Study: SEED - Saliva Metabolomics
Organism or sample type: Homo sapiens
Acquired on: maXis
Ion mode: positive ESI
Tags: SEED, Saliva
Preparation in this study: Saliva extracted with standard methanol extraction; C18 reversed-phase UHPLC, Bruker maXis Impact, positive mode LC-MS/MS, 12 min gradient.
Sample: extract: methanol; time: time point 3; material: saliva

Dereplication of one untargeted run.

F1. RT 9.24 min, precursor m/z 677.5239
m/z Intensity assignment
536.505 1.00 C34H66NO3+
538.520 0.43 C34H68NO3+
537.508 0.42
184.074 0.15 C7H15KNO2+
539.522 0.11
312.291 0.07 C19H38NO2+
294.281 0.05 C19H36NO+
270.280 0.04 C17H36NO+
267.234 0.03
252.269 0.03
Annotation?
The ion is C38H74KN2O5+. Another ion of the same compound would help confirm this. (p = 0.91)

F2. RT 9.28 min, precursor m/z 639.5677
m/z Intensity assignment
639.567 1.00 C38H75N2O5+ (precursor)
383.327 0.78 C22H43N2O3+
129.102 0.57 C6H13N2O+
401.339 0.34 C22H45N2O4+
84.081 0.31 C5H10N+
384.330 0.25
147.113 0.23 C6H15N2O2+
365.314 0.17
130.087 0.15 C6H12NO2+
385.340 0.13
Identity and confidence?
C38H75N2O5+; most likely C38H74N2O5 as [M+H]+. No structure assigned. Class: Carboxylic acids and derivatives. (p = 0.98).
Candidates for C38H74N2O5 [M+H]+, with the chance of each: CCCCCCCCCCCCCCCC(=O)OC(CCCCCCCCCCCCC)CC(=O)NC(CCCCN)C(=O)O (in silico): 0.15; CCCCCCCCCCCCCCCC(=O)NCCCCC(NC(=O)CC(O)CCCCCCCCCCCCC)C(=O)O (in silico): 0.05; not listed: 0.80

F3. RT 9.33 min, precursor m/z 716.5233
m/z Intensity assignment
575.504 1.00 C37H67O4+
576.507 0.45
184.074 0.20 C5H15NO4P+
577.514 0.12
237.222 0.05 C16H29O+
265.254 0.04
95.086 0.03
135.117 0.03
578.535 0.03
311.260 0.03
Annotation?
The ion is C39H75NO8P+. Class: Glycerophospholipids. (p = 1.00)

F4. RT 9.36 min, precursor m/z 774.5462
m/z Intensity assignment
184.074 1.00 C5H15NO4P+
385.274 0.67
386.280 0.19
390.277 0.15 C20H41NO4P+
146.983 0.06
185.078 0.05
721.479 0.05
597.485 0.05
633.525 0.04
292.301 0.04 C20H38N+
Best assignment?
The ion is C45H77NO7P+. Class: Glycerophospholipids. (p = 0.99)

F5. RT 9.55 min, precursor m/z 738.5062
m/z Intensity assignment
164.009 1.00 C2H8NNaO4P+
738.506 0.71 C39H74NNaO8P+ (precursor)
597.486 0.68 C37H66NaO4+
184.074 0.62
575.504 0.53
695.462 0.40
120.967 0.39
550.492 0.35
598.490 0.30
576.509 0.24
Annotation?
The ion is C39H74NNaO8P+. Class: Glycerophospholipids. (p = 0.98)

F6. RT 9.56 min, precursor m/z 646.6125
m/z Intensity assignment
264.269 1.00 C18H34N+
262.253 0.88 C18H32N+
507.440 0.28
282.281 0.20 C18H36NO+
263.257 0.19
265.274 0.18
280.264 0.13 C18H34NO+
628.601 0.12
252.271 0.11 C17H34N+
643.524 0.10
Identity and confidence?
Cer 42:3;O2, C42H79NO3, [M+H]+; ceramide by its class-specific fragments.

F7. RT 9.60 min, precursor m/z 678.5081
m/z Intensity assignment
537.489 1.00 C34H65O4+
538.496 0.45
536.504 0.30 C34H66NO3+
539.507 0.07 C34H67O4+
268.263 0.07
184.075 0.07 C5H15NO4P+
239.238 0.05 C16H31O+
95.086 0.05 C7H11+
109.101 0.05 C8H13+
662.681 0.04
Best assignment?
The ion is C36H73NO8P+. Class: Glycerophospholipids. (p = 1.00)

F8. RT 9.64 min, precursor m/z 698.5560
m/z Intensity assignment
264.270 1.00 C18H34N+
164.009 0.54
537.492 0.36 C34H65O4+
184.075 0.26
559.472 0.22
265.273 0.21
657.447 0.18
518.495 0.17 C34H64NO2+
120.967 0.16
252.269 0.16 C17H34N+
Best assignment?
Fragments are those of a hexosylceramide. Mass fits HexCer 18:1;O2/16:1, C40H75NO8, as [M+H]+.
